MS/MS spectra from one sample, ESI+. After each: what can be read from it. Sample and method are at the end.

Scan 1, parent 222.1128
222.113[9999](C12H16NO3+ (precursor))  58.066[6298](C3H8N+)  119.049[5995](C8H7O+)  178.123[5048](C11H16NO+ (CO2 lost))  113.964[2744]  141.959[2734]  165.055[2137](C9H9O3+ (C3H7N lost))  91.054[2044](C7H7+)  93.070[1815](C7H9+)  155.975[1494]  135.044[1451](C8H7O2+ (C4H9NO lost))  159.970[1255]  200.972[1208]  163.039[1176](C9H7O3+ (C3H9N lost))  121.065[969](C8H9O+)  149.024[927](C8H5O3+ (C4H11N lost))  177.957[923]  60.081[823](C3H10N+)
ID: Ion formula C12H16NO3+; adduct and structure open. Estimated probability 1.00. Elutes at 0.1 min.

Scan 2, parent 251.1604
72.081[9999](C4H10N+)  251.160[5624](C10H23N2O5+ (precursor))  234.098[4929]  216.087[3979]  216.123[3154](C10H18NO4+ (H2O + NH3 lost))  198.113[2763](C10H16NO3+ (2 H2O + NH3 lost))  131.001[2293]  223.066[1988]  145.017[1976]  102.055[1975](C4H8NO2+)  215.139[1681](C10H19N2O3+ (2 H2O lost))  188.092[1553](C8H14NO4+ (C2H9NO lost))  149.012[1482]  144.981[1395]  191.022[1367]  158.997[1355]  97.029[1348](C5H5O2+)  233.150[1297](C10H21N2O4+ (H2O lost))
ID: Ion C10H23N2O5+, likely [M+H]+ of C10H22N2O5; structure open. Likely class: Organooxygen compounds. Estimated probability 0.96. Elutes at 0.2 min.
Structure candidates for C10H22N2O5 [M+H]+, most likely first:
  NCCCCNCC(=O)C(O)C(O)C(O)CO (in silico) 4%
  NCCCCNCC1(O)OCC(O)C(O)C1O (in silico) 3%
  NCCCCNCC1(O)OC(CO)C(O)C1O (in silico) 3%
  not listed 90%

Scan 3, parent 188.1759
84.081[9999](C5H10N+)  72.081[8622](C4H10N+)  130.050[8481]  60.081[6386](C3H10N+)  130.086[6030]  129.102[5292](C6H13N2O+ (C3H9N lost))  100.076[5263](C5H10NO+ (C4H12N2 lost))  70.066[4111](C4H8N+)  126.092[3989]  171.149[2220](C9H19N2O+ (NH3 lost))  188.176[1941](C9H22N3O+ (precursor))  114.091[1525](C6H12NO+ (C3H10N2 lost))  128.071[1498]  116.071[1382]  84.045[1255](C4H6NO+)  112.076[1072]  144.102[986]  147.113[906]
ID: Ion formula C9H22N3O+; adduct and structure open. Estimated probability 0.98. Elutes at 0.2 min.
Structure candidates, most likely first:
  N1-Acetylspermidine, CC(=O)NCCCNCCCCN as [M+H]+ 15%
  C[N+](C)(C)CC(=O)NCCCCN as [M]+ (in silico) 11%
  not listed 74%

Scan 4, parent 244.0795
244.080[9999](C8H15NNaO6+ (precursor))  226.069[1461](C8H13NNaO5+ (H2O lost))  112.051[1082]  70.066[296](C4H8N+)  143.032[157](C4H8NaO4+)  170.034[143]  116.071[116](C5H10NO2+)  84.081[109](C5H10N+)  124.037[106](C4H7NNaO2+)  84.045[90](C4H6NO+)  112.087[87]  226.119[85]  227.073[83]  227.103[71]  72.081[67](C4H10N+)  148.037[66]  100.076[58]
ID: Ion formula C8H15NNaO6+; adduct and structure open. Likely class: Organooxygen compounds. May be an in-source fragment. Estimated probability 1.00. Elutes at 0.3 min.

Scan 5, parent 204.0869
138.055[9999](C7H8NO2+ (CH6O3 lost))  126.055[8339](C6H8NO2+ (C2H6O3 lost))  144.066[5029](C6H10NO3+ (C2H4O2 lost))  84.045[3994](C4H6NO+)  98.060[1671](C5H8NO+)  96.045[1523](C5H6NO+)  60.045[1341](C2H6NO+)  168.066[1235](C8H10NO3+ (2 H2O lost))  186.076[1147](C8H12NO4+ (H2O lost))  139.058[810]  97.029[674](C5H5O2+)  109.029[541](C6H5O2+ (C2H9NO3 lost))  127.058[516]  100.076[482](C5H10NO+)  204.087[475](C8H14NO5+ (precursor))  127.039[432](C6H7O3+ (C2H7NO2 lost))  108.045[357]  70.066[355]
ID: Ion formula C8H14NO5+; adduct and structure open. Likely class: Organooxygen compounds. Estimated probability 1.00. Elutes at 0.3 min.

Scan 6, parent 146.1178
100.112[9999](C6H14N+ (CH2O2 lost))  146.118[9643](C7H16NO2+ (precursor))  84.045[7900](C4H6NO+ (C3H10O lost))  130.050[4919]  87.044[4621](C4H7O2+ (C3H9N lost))  84.081[4206](C5H10N+ (C2H6O2 lost))  60.081[2573](C3H10N+ (C4H6O2 lost))  130.086[2080](C6H12NO2+ (CH4 lost))  102.055[1608](C4H8NO2+ (C3H8 lost))  72.081[1512](C4H10N+ (C3H6O2 lost))  101.116[668]  128.107[479](C7H14NO+ (H2O lost))  112.112[323]
ID: Ion formula C7H16NO2+; adduct and structure open. Likely class: Carboxylic acids and derivatives. Estimated probability 1.00. Elutes at 0.3 min.

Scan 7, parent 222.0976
126.055[9999](C6H8NO2+ (C2H8O4 lost))  138.055[8105](C7H8NO2+ (CH8O4 lost))  144.066[5405](C6H10NO3+ (C2H6O3 lost))  84.045[4001](C4H6NO+)  186.076[2778](C8H12NO4+ (2 H2O lost))  204.087[1758](C8H14NO5+ (H2O lost))  168.066[1528](C8H10NO3+ (3 H2O lost))  60.045[1470](C2H6NO+)  98.060[1377](C5H8NO+)  96.045[1257](C5H6NO+)  127.058[674]  97.029[666](C5H5O2+)  139.058[587]  127.039[453](C6H7O3+ (C2H9NO3 lost))  109.029[348](C6H5O2+)  145.069[340]  108.045[340](C6H6NO+)
ID: [M+H]+, C8H15NO6, CC(O)=NC1C(O)OC(CO)C(O)C1O, N-acetylglucosamine [level 2] The isomer N-Acetyl-D-Mannosamine (CC(=O)NC(C=O)C(O)C(O)C(O)CO) fits about as well. Compound class: Organic oxygen compounds > Organooxygen compounds. Elutes at 0.3 min.

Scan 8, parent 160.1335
160.133[9999](C8H18NO2+ (precursor))  60.081[2617](C3H10N+)  101.060[2445](C5H9O2+ (C3H9N lost))  84.045[2320](C4H6NO+ (C4H12O lost))  116.071[1810](C5H10NO2+ (C3H8 lost))  130.050[964]  113.964[765]  55.055[672](C4H7+)  114.092[422](C6H12NO+ (C2H6O lost))  90.055[384](C3H8NO2+ (C5H10 lost))  102.091[335](C5H12NO+ (C3H6O lost))  58.066[309](C3H8N+)  145.050[307]  96.081[241](C6H10N+ (C2H8O2 lost))  84.081[223](C5H10N+ (C3H8O2 lost))  133.035[212]  144.066[206]  70.066[195](C4H8N+ (C4H10O2 lost))
ID: Ion formula C8H18NO2+; adduct and structure open. Estimated probability 1.00. Elutes at 0.3 min.

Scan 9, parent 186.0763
70.066[9999](C4H8N+)  138.055[7763](C7H8NO2+ (CH4O2 lost))  144.066[4399](C6H10NO3+ (C2H2O lost))  126.055[3479](C6H8NO2+ (C2H4O2 lost))  98.060[1891](C5H8NO+ (C3H4O3 lost))  96.044[1627](C5H6NO+ (C3H6O3 lost))  116.071[1611](C5H10NO2+ (C3H2O2 lost))  186.076[1387](C8H12NO4+ (precursor))  84.045[1304](C4H6NO+)  168.066[1140](C8H10NO3+ (H2O lost))  60.045[1089](C2H6NO+)  128.071[1084](C6H10NO2+ (C2H2O2 lost))  97.029[773](C5H5O2+ (C3H7NO2 lost))  72.081[694](C4H10N+)  139.058[669]  109.029[576](C6H5O2+ (C2H7NO2 lost))  113.000[545]  104.107[505]
ID: Ion formula C8H12NO4+; adduct and structure open. May be an in-source fragment. Estimated probability 1.00. Elutes at 0.3 min.

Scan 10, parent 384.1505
126.055[9999](C6H8NO2+)  204.087[5932](C8H14NO5+)  186.076[2602](C8H12NO4+)  84.045[2475](C4H6NO+)  138.055[2204](C7H8NO2+)  144.066[2002](C6H10NO3+)  127.058[668]  168.066[659](C8H10NO3+)  222.097[648](C8H16NO6+)  60.045[614](C2H6NO+)  205.090[604]  162.076[421](C6H12NO4+)  97.029[345]  118.086[338]
ID: Gal.beta.1-4GlcNAc, CC(=O)NC1C(O)OC(CO)C(OC2OC(CO)C(O)C(O)C2O)C1O or a close isomer (C14H25NO11, [M+H]+). Likely class: Organooxygen compounds. Estimated probability 0.97. Elutes at 0.3 min.
Structure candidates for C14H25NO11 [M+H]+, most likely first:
  Gal.beta.1-4GlcNAc, CC(=O)NC1C(O)OC(CO)C(OC2OC(CO)C(O)C(O)C2O)C1O 27%
  Glycan Lacto-N-biose, CC(=O)NC1C(O)OC(CO)C(O)C1OC1OC(CO)C(O)C(O)C1O 14%
  beta-Galp-(1->6)-GlcNAcp, CC(=O)NC1C(O)OC(COC2OC(CO)C(O)C(O)C2O)C(O)C1O 7%
  beta-GalpNAc-(1->2)-Galp, CC(=O)NC1C(OC2C(O)OC(CO)C(O)C2O)OC(CO)C(O)C1O 3%
  not listed 49%

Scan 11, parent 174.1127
72.081[9999](C4H10N+)  174.113[6884](C8H16NO3+ (precursor))  128.107[6655](C7H14NO+ (CH2O2 lost))  129.102[5532]  118.086[4248](C5H12NO2+ (C3H4O lost))  156.066[4035]  84.045[3340](C4H6NO+ (C4H10O2 lost))  114.055[2658](C5H8NO2+ (C3H8O lost))  128.071[2585](C6H10NO2+ (C2H6O lost))  116.071[2114](C5H10NO2+ (C3H6O lost))  87.044[1896](C4H7O2+ (C4H9NO lost))  86.060[1722](C4H8NO+ (C4H8O2 lost))  114.092[1626](C6H12NO+ (C2H4O2 lost))  70.066[1434](C4H8N+)  156.102[1410](C8H14NO2+ (H2O lost))  110.097[1290](C7H12N+ (CH2O2 + H2O lost))  130.123[1290](C7H16NO+ (CO2 lost))  98.060[1158](C5H8NO+ (C3H8O2 lost))
ID: Ion C8H16NO3+, likely [M+H]+ of C8H15NO3; structure open. Estimated probability 0.92. Elutes at 0.3 min.

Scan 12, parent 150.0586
56.050[9999](C3H6N+ (C2H6O2S lost))  104.053[9604](C4H10NS+ (CH2O2 lost))  133.032[7763](C5H9O2S+ (NH3 lost))  102.055[2805](C4H8NO2+ (CH4S lost))  61.011[2746](C2H5S+ (C3H7NO2 lost))  150.059[1135](C5H12NO2S+ (precursor))  87.026[1120](C4H7S+ (CH5NO2 lost))  128.019[950]  74.060[740](C3H8NO+ (C2H4OS lost))  105.034[528]  134.035[442]  73.029[441]  100.024[441]  110.009[395]  135.044[394]  105.056[387]  74.024[341](C2H4NO2+ (C3H8S lost))  57.053[318]
ID: [M+H]+ of Methionine (C5H11NO2S); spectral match. CSCCC(N)C(=O)O Regioisomers cannot be ruled out by MS2. (Carboxylic acids and derivatives). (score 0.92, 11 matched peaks). Elutes at 0.3 min.

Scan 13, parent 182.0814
136.076[9999](C8H10NO+ (CH2O2 lost))  165.055[4189](C9H9O3+ (NH3 lost))  123.044[3679](C7H7O2+ (C2H5NO lost))  119.049[2212](C8H7O+ (CH5NO2 lost))  147.044[2031](C9H7O2+ (H2O + NH3 lost))  137.079[895]  113.964[627]  91.054[589](C7H7+ (C2H5NO3 lost))  182.081[443](C9H12NO3+ (precursor))  166.058[424]
ID: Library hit: Tyrosine; C9H11NO3; [M+H]+; C(=O)(O)C(N)Cc1ccc(O)cc1. Compound class: Organic acids and derivatives > Carboxylic acids and derivatives. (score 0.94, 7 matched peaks). Elutes at 0.3 min.

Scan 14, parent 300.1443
121.065[9999](C8H9O+)  282.134[8866](C14H20NO5+ (H2O lost))  150.092[3164](C9H12NO+)  283.137[1460]  300.144[1240](C14H22NO6+ (precursor))  264.123[878](C14H18NO4+ (2 H2O lost))  162.076[868](C6H12NO4+)  122.068[867]  144.066[533](C6H10NO3+)  97.029[489](C5H5O2+)  116.071[408](C5H10NO2+)  151.095[323]
ID: Ion C14H22NO6+, likely [M+H]+ of C14H21NO6; structure open. Estimated probability 0.99. Elutes at 0.3 min.
Structure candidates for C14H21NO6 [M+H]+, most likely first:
  OCC1OC(O)(CNCCc2ccc(O)cc2)C(O)C1O (in silico) 7%
  O=C(CNCCc1ccc(O)cc1)C(O)C(O)C(O)CO (in silico) 7%
  not listed 86%

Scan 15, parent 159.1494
114.128[9999](C7H16N+ (CH3NO lost))  100.076[4731](C5H10NO+ (C3H9N lost))  142.123[1860](C8H16NO+ (NH3 lost))  113.964[974]  72.081[889](C4H10N+ (C4H9NO lost))  99.055[756]  99.092[731](C5H11N2+ (C3H8O lost))  142.086[710]  117.102[659](C5H13N2O+ (C3H6 lost))  101.060[471]  84.081[464](C5H10N+ (C3H9NO lost))  98.060[454]  159.149[355](C8H19N2O+ (precursor))
ID: Ion C8H19N2O+, likely [M+H]+ of C8H18N2O; structure open. Estimated probability 0.82. Elutes at 0.4 min.

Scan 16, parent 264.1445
200.128[9999](C10H18NO3+ (CH2O2 + H2O lost))  246.134[8651](C11H20NO5+ (H2O lost))  122.071[6908]  228.123[4274](C11H18NO4+ (2 H2O lost))  218.139[2773](C10H20NO4+ (CH2O2 lost))  86.097[2439](C5H12N+)  144.048[1816]  182.118[1632](C10H16NO2+ (CH6O4 lost))  131.058[1401]  171.077[1271]  150.059[1172]  247.137[1089]  104.053[1001]  70.029[931](C3H4NO+)  201.132[921]  133.032[848]  126.055[754](C6H8NO2+)  132.102[635](C6H14NO2+)
ID: Ion C11H22NO6+, likely [M+H]+ of C11H21NO6; structure open. Likely class: Carboxylic acids and derivatives. Estimated probability 0.97. Elutes at 0.4 min.
Structure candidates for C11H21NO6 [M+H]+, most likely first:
  CC(C)CC(NCC(=O)C(O)C(O)CO)C(=O)O 19%
  CC(C)CC(NCC1(O)OCC(O)C1O)C(=O)O (in silico) 6%
  not listed 75%

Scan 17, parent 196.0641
126.022[9999](C2H8NO3S+ (C4H6O lost))  71.050[1174](C4H7O+)  168.102[550]  121.065[538]  108.012[374]
ID: Ion C6H14NO4S+, likely [M+H]+ of C6H13NO4S; structure open. Estimated probability 0.98. Elutes at 0.4 min.
Structure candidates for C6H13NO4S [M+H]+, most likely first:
  2-(butanoylamino)ethanesulfonic acid, CCCC(=O)NCCS(=O)(=O)O (in silico) 14%
  not listed 86%

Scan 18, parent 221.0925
175.087[9999](C10H11N2O+ (CH2O2 lost))  158.060[6772](C10H8NO+ (CH5NO2 lost))  157.076[5585](C10H9N2+ (CH2O2 + H2O lost))  203.082[5283](C11H11N2O2+ (H2O lost))  130.065[4404](C9H8N+ (C2H5NO3 lost))  128.071[3437](C6H10NO2+ (C5H3NO lost))  133.032[3303]  174.059[2759]  126.055[2398](C6H8NO2+ (C5H5NO lost))  176.075[2246]  138.055[1970](C7H8NO2+ (C4H5NO lost))  119.049[1648](C8H7O+)  221.093[1614](C11H13N2O3+ (precursor))  204.066[1549](C11H10NO3+ (NH3 lost))  176.090[1539]  132.045[1487](C8H6NO+ (C3H7NO2 lost))  174.095[1433]  126.091[1374]
ID: Ion C11H13N2O3+, likely [M+H]+ of C11H12N2O3; structure open. Estimated probability 0.90. Elutes at 0.4 min.
Structure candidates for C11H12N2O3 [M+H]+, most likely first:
  Oxindolylalanine, NC(CC1C(=O)Nc2ccccc21)C(=O)O 27%
  O=CC1CC2(O)c3ccccc3NC2(O)N1 6%
  not listed 67%

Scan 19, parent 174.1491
114.092[9999](C6H12NO+ (C3H8O lost))  174.149[9340](C9H20NO2+ (precursor))  131.118[5000]  60.081[2118](C3H10N+)  72.081[1931](C4H10N+)  115.095[1029]  58.066[762](C3H8N+)  132.121[555]  113.107[540]  59.073[470]  72.045[372]
ID: Ion formula C9H20NO2+; adduct and structure open. Estimated probability 0.99. Elutes at 0.4 min.

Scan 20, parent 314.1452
89.060[9999](C4H9O2+)  149.060[3222](C9H9O2+)  135.065[2602](C5H11O4+)  85.029[857](C4H5O2+)  71.050[783](C4H7O+)  105.034[501](C7H5O+)  70.066[483]  116.071[366]  90.063[361]
ID: Ion C11H24NO9+, likely [M+NH4]+ of C11H20O9; structure open. Estimated probability 0.99. Elutes at 0.4 min.

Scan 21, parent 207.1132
147.081[9999](C10H11O+ (CH4N2O lost))  106.065[6801](C7H8N+)  117.070[3276](C9H9+ (C2H6N2O2 lost))  102.055[1467](C4H8NO2+)  152.071[1445](C8H10NO2+ (C3H5N lost))  130.065[1433](C9H8N+ (C2H7NO2 lost))  135.044[1413](C8H7O2+ (C3H8N2 lost))  70.066[1034](C4H8N+)  148.084[1012]  190.087[854](C11H12NO2+ (NH3 lost))  74.060[771](C3H8NO+)  119.086[619](C9H11+ (C2H4N2O2 lost))  181.097[548](C9H13N2O2+ (C2H2 lost))  207.113[514](C11H15N2O2+ (precursor))  163.087[461](C9H11N2O+ (C2H4O lost))  107.069[427]  84.081[373]  118.073[319]
ID: Ion formula C11H15N2O2+; adduct and structure open. Estimated probability 0.97. Elutes at 0.4 min.

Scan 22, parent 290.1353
72.081[9999](C4H10N+)  118.086[6445](C5H12NO2+)  226.119[4641](C10H16N3O3+ (CH2O2 + H2O lost))  145.061[4091](C5H9N2O3+)  129.102[3796](C6H13N2O+)  127.050[2922](C5H7N2O2+)  173.056[2898](C6H9N2O4+)  70.029[2158](C3H4NO+)  116.071[2138](C5H10NO2+)  136.076[2035](C8H10NO+)  175.108[2012](C7H15N2O3+)  145.097[1821](C6H13N2O2+)  142.123[1461](C8H16NO+)  86.097[1451](C5H12N+)  70.066[1413](C4H8N+)  84.045[1407](C4H6NO+)  247.108[1306]  173.092[1293](C7H13N2O3+)
ID: Ion C11H20N3O6+, likely [M+H]+ of C11H19N3O6; structure open. Estimated probability 0.97. Elutes at 0.4 min.
Structure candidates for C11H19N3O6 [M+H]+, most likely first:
  Asp-Gly-Val, CC(C)C(NC(=O)CNC(=O)C(N)CC(=O)O)C(=O)O 14%
  CC(C)C(NC(=O)CNC(=O)CC(N)C(=O)O)C(=O)O (in silico) 4%
  not listed 82%

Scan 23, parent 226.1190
209.092[9999](C10H13N2O3+ (NH3 lost))  70.066[4848](C4H8N+)  181.097[3203](C9H13N2O2+ (CH3NO lost))  147.081[1155]  210.096[1042]  84.045[927](C4H6NO+)  180.066[791](C9H10NO3+ (CH6N2 lost))  106.065[699](C7H8N+)  128.071[591](C6H10NO2+ (C4H6N2O lost))  226.119[447](C10H16N3O3+ (precursor))  152.071[408](C8H10NO2+ (C2H6N2O lost))  167.070[324]
ID: Ion formula C10H16N3O3+; adduct and structure open. Likely class: Carboxylic acids and derivatives. Estimated probability 1.00. Elutes at 0.4 min.

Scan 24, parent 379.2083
295.166[9999](C15H23N2O4+ (CH8O4 lost))  72.081[4836](C4H10N+)  150.092[3501](C9H12NO+)  343.187[3193](C16H27N2O6+ (2 H2O lost))  216.123[1865](C10H18NO4+)  296.169[1841]  325.176[1786](C16H25N2O5+ (3 H2O lost))  217.155[1632](C10H21N2O3+)  182.118[1383](C10H16NO2+)  196.097[1315](C10H14NO3+)  361.197[1282](C16H29N2O7+ (H2O lost))  198.113[1095](C10H16NO3+)  160.076[1019](C10H10NO+)  180.102[865](C10H14NO2+)  84.081[829](C5H10N+)  249.160[778](C14H21N2O2+)  136.076[705](C8H10NO+)  189.069[637](C15H9+)
ID: Ion C16H31N2O8+, likely [M+H]+ of C16H30N2O8; structure open. Likely class: Carboxylic acids and derivatives. Estimated probability 0.99. Elutes at 0.4 min.
Structure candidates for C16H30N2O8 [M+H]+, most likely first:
  CC(C)C(NC(=O)C(NCC(=O)C(O)C(O)C(O)CO)C(C)C)C(=O)O (in silico) 12%
  CC(C)C(NC(=O)C(NCC1(O)OC(CO)C(O)C1O)C(C)C)C(=O)O (in silico) 4%
  not listed 84%

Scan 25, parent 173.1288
114.091[9999](C6H12NO+ (C2H5NO lost))  131.118[5644](C6H15N2O+ (C2H2O lost))  72.081[1738](C4H10N+)  173.129[1151](C8H17N2O2+ (precursor))  115.095[643]  113.107[619](C6H13N2+ (C2H4O2 lost))  132.121[347]  72.045[342](C3H6NO+)
ID: Putatively N-(4-acetamidobutyl)acetamide (C8H16N2O2, [M+H]+): O=C(C)NCCCCNC(C)=O. (Organic acids and derivatives / Carboxylic acids and derivatives). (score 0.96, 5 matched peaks). Elutes at 0.5 min.

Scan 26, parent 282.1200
137.046[9999](C5H5N4O+)  166.073[7016](C6H8N5O+)  121.065[4648](C8H9O+)  120.081[3222](C8H10N+)  264.123[2223]  70.066[792](C4H8N+)  84.081[643](C5H10N+)  254.060[577]  121.029[534](C7H5O2+)  236.050[491]  106.065[456](C7H8N+)  152.071[437](C8H10NO2+)  167.076[408]  74.060[400](C3H8NO+)  122.068[366]  101.060[342]  117.055[339]  162.076[328]
ID: Ion C11H16N5O4+, likely [M+H]+ of C11H15N5O4; structure open. Likely class: Purine nucleosides. Estimated probability 0.95. Elutes at 0.5 min.

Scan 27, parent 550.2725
200.140[9999](C9H18N3O2+)  126.055[9252](C6H8NO2+)  228.135[5908](C10H18N3O3+)  86.097[3913](C5H12N+)  84.045[3479](C4H6NO+)  204.087[1932](C8H14NO5+)  183.113[1468](C9H15N2O2+)  155.118[1311](C8H15N2O+)  138.055[1066](C7H8NO2+)  201.143[871]  166.087[831](C9H12NO2+)  120.081[806](C8H10N+)  141.102[655](C7H13N2O+)  229.138[599]  127.058[583]  120.066[581](C4H10NO3+)  168.066[511](C8H10NO3+)  88.039[453](C3H6NO2+)
ID: Ion C22H40N5O11+, likely [M+H]+ of C22H39N5O11; structure open. Estimated probability 0.98. Elutes at 0.5 min.
Structure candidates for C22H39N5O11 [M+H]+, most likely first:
  CCC(C)C(NC(=O)C(N)CC(=O)NC1OC(CO)C(O)C(O)C1NC(C)=O)C(=O)NC(C(=O)O)C(C)O (in silico) 8%
  CCC(C)C(NC(=O)C(N)CC(N)=O)C(=O)NC(C(=O)O)C(C)OC1OC(CO)C(O)C(O)C1NC(C)=O (in silico) 3%
  not listed 89%

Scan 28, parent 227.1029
116.071[9999](C5H10NO2+)  84.045[5361](C4H6NO+)  70.066[3781](C4H8N+ pyrrolinium (proline/pyrrolidine immonium))  227.103[2641](C10H15N2O4+ (precursor))  181.097[1332](C9H13N2O2+ (CH2O2 lost))  209.092[1235](C10H13N2O3+ (H2O lost))  117.074[554]
ID: Neutral formula C10H14N2O4 ([M+H]+); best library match PyroGlu-Pro, SMILES C(=O)(O)C1CCCN1C(=O)C1CCC(=O)N1. No standard was run, so an isomer is possible. Class: Organic acids and derivatives / Carboxylic acids and derivatives. Elutes at 0.5 min.

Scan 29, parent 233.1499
74.060[9999](C3H8NO+)  132.102[3376](C6H14NO2+)  86.097[2724](C5H12N+)  187.144[2688](C9H19N2O2+ (CH2O2 lost))  233.150[1413](C10H21N2O4+ (precursor))  56.050[945](C3H6N+)  101.071[587](C4H9N2O+)  215.139[556](C10H19N2O3+ (H2O lost))  58.066[378]
ID: Ion formula C10H21N2O4+; adduct and structure open. Likely class: Carboxylic acids and derivatives. Estimated probability 1.00. Elutes at 0.5 min.

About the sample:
Source: Mus musculus
Mass spectrometer: Q Exactive
Study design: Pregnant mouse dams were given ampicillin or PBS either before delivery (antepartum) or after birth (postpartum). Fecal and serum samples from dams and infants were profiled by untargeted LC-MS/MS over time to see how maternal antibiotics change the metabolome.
Method: C18 positive mode DDA Q Exactive
Material: feces
Title: Maternal Infant Mouse Antibiotics
Keywords: antibiotics, milk
MassIVE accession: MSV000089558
